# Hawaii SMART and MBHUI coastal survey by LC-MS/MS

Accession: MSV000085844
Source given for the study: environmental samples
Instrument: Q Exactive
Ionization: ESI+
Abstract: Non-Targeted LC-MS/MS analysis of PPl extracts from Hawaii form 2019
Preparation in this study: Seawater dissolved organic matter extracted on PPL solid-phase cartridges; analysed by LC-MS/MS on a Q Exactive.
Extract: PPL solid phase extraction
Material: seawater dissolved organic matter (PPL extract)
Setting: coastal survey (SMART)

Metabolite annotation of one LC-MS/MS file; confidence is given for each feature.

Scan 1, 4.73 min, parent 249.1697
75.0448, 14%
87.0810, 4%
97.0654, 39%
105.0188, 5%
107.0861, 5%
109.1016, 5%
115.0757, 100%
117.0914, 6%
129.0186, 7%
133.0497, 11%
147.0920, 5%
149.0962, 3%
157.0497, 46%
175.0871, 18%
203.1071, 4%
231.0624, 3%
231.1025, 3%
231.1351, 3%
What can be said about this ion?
Ion C12H25O5+, likely [M+H]+ of C12H24O5; structure open. Confidence 0.95.
Peak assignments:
- 75.0448 = C3H7O2+
- 97.0654 = C6H9O+
- 105.0188 = C3H5O4+
- 107.0861 = C8H11+
- 109.1016 = C8H13+
- 115.0757 = C6H11O2+
- 117.0914 = C6H13O2+
- 133.0497 = C5H9O4+

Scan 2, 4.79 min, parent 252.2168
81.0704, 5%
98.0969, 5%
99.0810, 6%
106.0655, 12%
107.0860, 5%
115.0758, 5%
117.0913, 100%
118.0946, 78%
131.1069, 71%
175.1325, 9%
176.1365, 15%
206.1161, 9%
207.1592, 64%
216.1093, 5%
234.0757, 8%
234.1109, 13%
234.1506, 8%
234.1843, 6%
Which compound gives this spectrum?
Ion C12H30NO4+, likely [M+NH4]+ of C12H26O4; structure open. Confidence 0.91.
Peak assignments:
- 81.0704 = C6H9+
- 99.0810 = C6H11O+
- 107.0860 = C8H11+
- 115.0758 = C6H11O2+
- 117.0913 = C6H13O2+
- 131.1069 = C7H15O2+
- 175.1325 = C9H19O3+ (loss of C3H11NO)
- 207.1592 = C10H23O4+ (loss of C2H7N)

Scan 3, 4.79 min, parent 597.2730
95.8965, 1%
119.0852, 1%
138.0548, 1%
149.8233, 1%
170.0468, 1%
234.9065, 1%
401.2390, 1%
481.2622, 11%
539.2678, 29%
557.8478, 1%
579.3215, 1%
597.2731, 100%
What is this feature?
Unknown.

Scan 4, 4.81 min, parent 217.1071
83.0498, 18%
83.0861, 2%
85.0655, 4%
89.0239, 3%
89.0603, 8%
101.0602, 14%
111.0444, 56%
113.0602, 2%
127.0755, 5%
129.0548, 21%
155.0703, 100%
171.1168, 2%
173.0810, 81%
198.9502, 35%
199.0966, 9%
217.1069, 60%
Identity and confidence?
The ion is C10H17O5+. Confidence 0.99.
Peak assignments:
- 83.0498 = C5H7O+
- 89.0603 = C4H9O2+
- 101.0602 = C5H9O2+
- 111.0444 = C6H7O2+
- 127.0755 = C7H11O2+ (loss of C3H6O3)
- 129.0548 = C6H9O3+ (loss of C4H8O2)
- 155.0703 = C8H11O3+ (loss of C2H6O2)
- 173.0810 = C8H13O4+ (loss of C2H4O)
- 199.0966 = C10H15O4+ (loss of H2O)
- 217.1069 = C10H17O5+ precursor

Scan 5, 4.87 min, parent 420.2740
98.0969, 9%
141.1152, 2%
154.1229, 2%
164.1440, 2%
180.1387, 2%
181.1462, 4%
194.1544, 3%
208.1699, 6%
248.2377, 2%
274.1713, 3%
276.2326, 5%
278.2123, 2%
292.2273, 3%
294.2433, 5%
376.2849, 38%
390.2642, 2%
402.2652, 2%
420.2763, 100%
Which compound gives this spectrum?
The ion is C24H38NO5+. Confidence 0.99.
Peak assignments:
- 98.0969 = C6H12N+
- 154.1229 = C9H16NO+
- 164.1440 = C11H18N+
- 180.1387 = C11H18NO+
- 194.1544 = C12H20NO+
- 208.1699 = C13H22NO+
- 248.2377 = C17H30N+
- 276.2326 = C18H30NO+
- 278.2123 = C17H28NO2+
- 292.2273 = C18H30NO2+
- 294.2433 = C18H32NO2+
- 376.2849 = C23H38NO3+ (loss of CO2)
- 390.2642 = C23H36NO4+ (loss of CH2O)
- 402.2652 = C24H36NO4+ (loss of H2O)
- 420.2763 = C24H38NO5+ precursor

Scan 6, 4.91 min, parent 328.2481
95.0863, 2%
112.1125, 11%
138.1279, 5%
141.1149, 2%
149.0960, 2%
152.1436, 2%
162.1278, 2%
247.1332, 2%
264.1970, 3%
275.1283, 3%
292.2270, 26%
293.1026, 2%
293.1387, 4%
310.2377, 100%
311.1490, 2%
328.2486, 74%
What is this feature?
Ion C18H34NO4+, likely [M+H]+ of C18H33NO4; structure open. Confidence 0.83.
Peak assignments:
- 112.1125 = C7H14N+
- 138.1279 = C9H16N+
- 292.2270 = C18H30NO2+ (loss of 2 H2O)
- 310.2377 = C18H32NO3+ (loss of H2O)
- 328.2486 = C18H34NO4+ precursor

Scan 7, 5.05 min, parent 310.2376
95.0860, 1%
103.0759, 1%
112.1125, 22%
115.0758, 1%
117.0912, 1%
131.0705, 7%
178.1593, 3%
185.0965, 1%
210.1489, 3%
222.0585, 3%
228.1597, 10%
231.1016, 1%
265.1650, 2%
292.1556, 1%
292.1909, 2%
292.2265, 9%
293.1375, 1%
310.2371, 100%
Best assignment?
The ion is C18H32NO3+. Confidence 0.97.
Peak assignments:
- 95.0860 = C7H11+
- 103.0759 = C5H11O2+
- 112.1125 = C7H14N+
- 115.0758 = C6H11O2+
- 117.0912 = C6H13O2+
- 131.0705 = C6H11O3+
- 178.1593 = C12H20N+
- 210.1489 = C12H20NO2+
- 228.1597 = C12H22NO3+ (loss of C6H10)
- 310.2371 = C18H32NO3+ precursor

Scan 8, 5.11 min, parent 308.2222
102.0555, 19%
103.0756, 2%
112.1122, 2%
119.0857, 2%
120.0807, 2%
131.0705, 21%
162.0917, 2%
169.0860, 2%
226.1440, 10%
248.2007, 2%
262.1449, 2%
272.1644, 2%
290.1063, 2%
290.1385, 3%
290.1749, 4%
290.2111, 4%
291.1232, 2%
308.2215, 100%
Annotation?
The ion is C18H30NO3+. Confidence 0.97.
Peak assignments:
- 102.0555 = C4H8NO2+
- 103.0756 = C5H11O2+
- 112.1122 = C7H14N+
- 119.0857 = C9H11+
- 120.0807 = C8H10N+
- 131.0705 = C6H11O3+
- 162.0917 = C10H12NO+
- 169.0860 = C9H13O3+
- 226.1440 = C12H20NO3+ (loss of C6H10)
- 248.2007 = C16H26NO+ (loss of C2H4O2)
- 290.2111 = C18H28NO2+ (loss of H2O)
- 308.2215 = C18H30NO3+ precursor

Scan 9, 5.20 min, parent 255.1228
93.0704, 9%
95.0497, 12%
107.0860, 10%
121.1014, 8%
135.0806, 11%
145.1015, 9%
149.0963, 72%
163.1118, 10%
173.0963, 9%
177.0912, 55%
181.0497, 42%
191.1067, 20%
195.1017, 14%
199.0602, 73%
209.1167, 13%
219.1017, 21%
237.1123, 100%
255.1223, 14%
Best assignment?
Ion C13H19O5+, likely [M+H]+ of C13H18O5; structure open. Confidence 0.95.
Peak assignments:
- 93.0704 = C7H9+
- 95.0497 = C6H7O+
- 107.0860 = C8H11+
- 121.1014 = C9H13+
- 135.0806 = C9H11O+
- 145.1015 = C11H13+
- 149.0963 = C10H13O+
- 163.1118 = C11H15O+ (loss of C2H4O4)
- 173.0963 = C12H13O+ (loss of CH6O4)
- 177.0912 = C11H13O2+ (loss of C2H6O3)
- 181.0497 = C9H9O4+ (loss of C4H10O)
- 191.1067 = C12H15O2+ (loss of CH2O2 + H2O)
- 195.1017 = C11H15O3+ (loss of C2H4O2)
- 199.0602 = C9H11O5+ (loss of C4H8)
- 219.1017 = C13H15O3+ (loss of 2 H2O)
- 237.1123 = C13H17O4+ (loss of H2O)
- 255.1223 = C13H19O5+ precursor

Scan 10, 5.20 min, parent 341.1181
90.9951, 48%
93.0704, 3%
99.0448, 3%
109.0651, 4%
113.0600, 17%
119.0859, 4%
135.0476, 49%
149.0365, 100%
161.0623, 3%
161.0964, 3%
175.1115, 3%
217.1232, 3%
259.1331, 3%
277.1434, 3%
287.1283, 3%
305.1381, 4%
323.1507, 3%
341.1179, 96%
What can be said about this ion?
Unknown.

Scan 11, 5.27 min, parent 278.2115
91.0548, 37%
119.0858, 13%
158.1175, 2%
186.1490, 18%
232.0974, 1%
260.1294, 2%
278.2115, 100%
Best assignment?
The ion is C17H28NO2+. Confidence 0.99.
Peak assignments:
- 91.0548 = C7H7+
- 119.0858 = C9H11+
- 158.1175 = C8H16NO2+
- 186.1490 = C10H20NO2+ (loss of C7H8)
- 278.2115 = C17H28NO2+ precursor

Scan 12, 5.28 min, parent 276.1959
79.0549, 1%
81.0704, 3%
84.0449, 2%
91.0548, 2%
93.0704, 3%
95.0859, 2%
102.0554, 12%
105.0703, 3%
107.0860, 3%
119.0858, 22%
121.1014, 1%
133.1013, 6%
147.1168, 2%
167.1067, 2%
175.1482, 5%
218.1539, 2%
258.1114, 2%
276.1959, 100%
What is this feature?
The ion is C17H26NO2+. Confidence 0.99.
Peak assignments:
- 79.0549 = C6H7+
- 81.0704 = C6H9+
- 84.0449 = C4H6NO+
- 91.0548 = C7H7+
- 93.0704 = C7H9+
- 95.0859 = C7H11+
- 102.0554 = C4H8NO2+
- 105.0703 = C8H9+
- 107.0860 = C8H11+
- 119.0858 = C9H11+
- 121.1014 = C9H13+
- 133.1013 = C10H13+
- 147.1168 = C11H15+
- 167.1067 = C10H15O2+
- 175.1482 = C13H19+
- 218.1539 = C14H20NO+ (loss of C3H6O)
- 276.1959 = C17H26NO2+ precursor

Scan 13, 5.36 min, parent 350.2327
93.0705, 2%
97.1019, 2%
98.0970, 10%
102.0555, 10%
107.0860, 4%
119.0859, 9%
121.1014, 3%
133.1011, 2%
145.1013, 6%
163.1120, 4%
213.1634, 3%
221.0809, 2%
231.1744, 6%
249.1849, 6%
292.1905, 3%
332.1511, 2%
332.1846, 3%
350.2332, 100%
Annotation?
The ion is C20H32NO4+. Confidence 1.00.
Peak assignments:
- 93.0705 = C7H9+
- 97.1019 = C7H13+
- 98.0970 = C6H12N+
- 102.0555 = C4H8NO2+
- 107.0860 = C8H11+
- 119.0859 = C9H11+
- 121.1014 = C9H13+
- 133.1011 = C10H13+
- 145.1013 = C11H13+
- 163.1120 = C11H15O+
- 213.1634 = C16H21+
- 221.0809 = C12H13O4+
- 231.1744 = C16H23O+
- 249.1849 = C16H25O2+
- 292.1905 = C17H26NO3+ (loss of C3H6O)
- 350.2332 = C20H32NO4+ precursor

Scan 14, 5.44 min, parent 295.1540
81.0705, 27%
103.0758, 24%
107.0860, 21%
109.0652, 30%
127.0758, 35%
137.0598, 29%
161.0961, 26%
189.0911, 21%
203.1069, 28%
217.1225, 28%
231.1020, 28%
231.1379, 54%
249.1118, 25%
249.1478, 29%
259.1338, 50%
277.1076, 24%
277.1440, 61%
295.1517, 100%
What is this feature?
Not annotated.

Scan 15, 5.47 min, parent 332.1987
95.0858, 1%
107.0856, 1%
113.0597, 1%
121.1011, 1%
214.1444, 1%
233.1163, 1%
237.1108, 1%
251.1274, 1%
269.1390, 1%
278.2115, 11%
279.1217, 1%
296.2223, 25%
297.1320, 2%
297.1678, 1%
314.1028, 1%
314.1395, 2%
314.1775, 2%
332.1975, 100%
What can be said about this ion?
No annotation.

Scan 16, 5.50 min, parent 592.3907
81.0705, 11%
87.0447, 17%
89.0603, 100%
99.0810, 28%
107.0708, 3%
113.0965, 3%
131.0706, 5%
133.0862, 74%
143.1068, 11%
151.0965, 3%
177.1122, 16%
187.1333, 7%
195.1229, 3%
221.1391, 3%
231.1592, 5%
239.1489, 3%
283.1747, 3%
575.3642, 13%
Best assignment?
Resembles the [M+NH4]+ spectrum of dodecaethylene glycol (OCCOCCOCCOCCOCCOCCOCCOCCOCCOCCOCCOCCO, m/z 564.3590); the precursor differs by +C2H4. Ion C26H58NO13+, neutral C26H54O13. Treat the relationship as a lead only.
Peak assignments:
- 87.0447 = C4H7O2+
- 89.0603 = C4H9O2+
- 131.0706 = C6H11O3+
- 133.0862 = C6H13O3+
- 177.1122 = C8H17O4+
- 221.1391 = C10H21O5+
- 575.3642 = C26H55O13+ (loss of NH3)

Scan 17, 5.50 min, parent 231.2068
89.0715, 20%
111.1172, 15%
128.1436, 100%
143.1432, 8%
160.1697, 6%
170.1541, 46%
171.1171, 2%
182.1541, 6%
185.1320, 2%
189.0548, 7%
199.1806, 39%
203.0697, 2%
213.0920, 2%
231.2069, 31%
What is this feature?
Ion C12H27N2O2+, likely [M+H]+ of C12H26N2O2; structure open. Confidence 0.98.
Peak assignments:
- 89.0715 = C3H9N2O+
- 111.1172 = C8H15+
- 128.1436 = C8H18N+
- 143.1432 = C9H19O+ (loss of C3H8N2O)
- 160.1697 = C9H22NO+ (loss of C3H5NO)
- 170.1541 = C10H20NO+ (loss of C2H7NO)
- 182.1541 = C11H20NO+ (loss of CH7NO)
- 199.1806 = C11H23N2O+ (loss of CH4O)
- 231.2069 = C12H27N2O2+ precursor

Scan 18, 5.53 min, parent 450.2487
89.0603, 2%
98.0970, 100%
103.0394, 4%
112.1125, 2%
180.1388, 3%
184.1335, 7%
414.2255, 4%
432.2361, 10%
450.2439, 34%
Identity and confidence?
Ion C24H36NO7+, likely [M+H]+ of C24H35NO7; structure open. Confidence 0.94.
Peak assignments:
- 98.0970 = C6H12N+
- 103.0394 = C4H7O3+
- 184.1335 = C10H18NO2+

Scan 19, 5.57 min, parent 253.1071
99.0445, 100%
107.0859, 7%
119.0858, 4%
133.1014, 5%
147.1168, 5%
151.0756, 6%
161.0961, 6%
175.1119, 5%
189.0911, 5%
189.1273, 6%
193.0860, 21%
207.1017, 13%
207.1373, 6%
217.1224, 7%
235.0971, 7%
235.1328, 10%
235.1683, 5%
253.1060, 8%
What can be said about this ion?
The ion is C13H17O5+. Confidence 0.99.
Peak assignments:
- 99.0445 = C5H7O2+
- 107.0859 = C8H11+
- 119.0858 = C9H11+
- 133.1014 = C10H13+
- 147.1168 = C11H15+
- 151.0756 = C9H11O2+
- 161.0961 = C11H13O+ (loss of C2H4O4)
- 175.1119 = C12H15O+ (loss of CH2O4)
- 189.0911 = C12H13O2+ (loss of CH2O2 + H2O)
- 193.0860 = C11H13O3+ (loss of C2H4O2)
- 207.1017 = C12H15O3+ (loss of CH2O2)
- 235.0971 = C13H15O4+ (loss of H2O)
- 253.1060 = C13H17O5+ precursor

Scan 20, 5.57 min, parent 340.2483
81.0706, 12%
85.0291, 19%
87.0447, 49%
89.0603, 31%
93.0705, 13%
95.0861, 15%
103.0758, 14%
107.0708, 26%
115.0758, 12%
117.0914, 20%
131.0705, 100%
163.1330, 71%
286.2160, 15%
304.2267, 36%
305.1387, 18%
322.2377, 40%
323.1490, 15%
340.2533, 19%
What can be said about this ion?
The ion is C19H34NO4+. Confidence 0.96.
Peak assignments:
- 81.0706 = C6H9+
- 85.0291 = C4H5O2+
- 87.0447 = C4H7O2+
- 93.0705 = C7H9+
- 95.0861 = C7H11+
- 103.0758 = C5H11O2+
- 107.0708 = C4H11O3+
- 115.0758 = C6H11O2+
- 117.0914 = C6H13O2+
- 131.0705 = C6H11O3+
- 163.1330 = C8H19O3+
- 304.2267 = C19H30NO2+ (loss of 2 H2O)
- 322.2377 = C19H32NO3+ (loss of H2O)
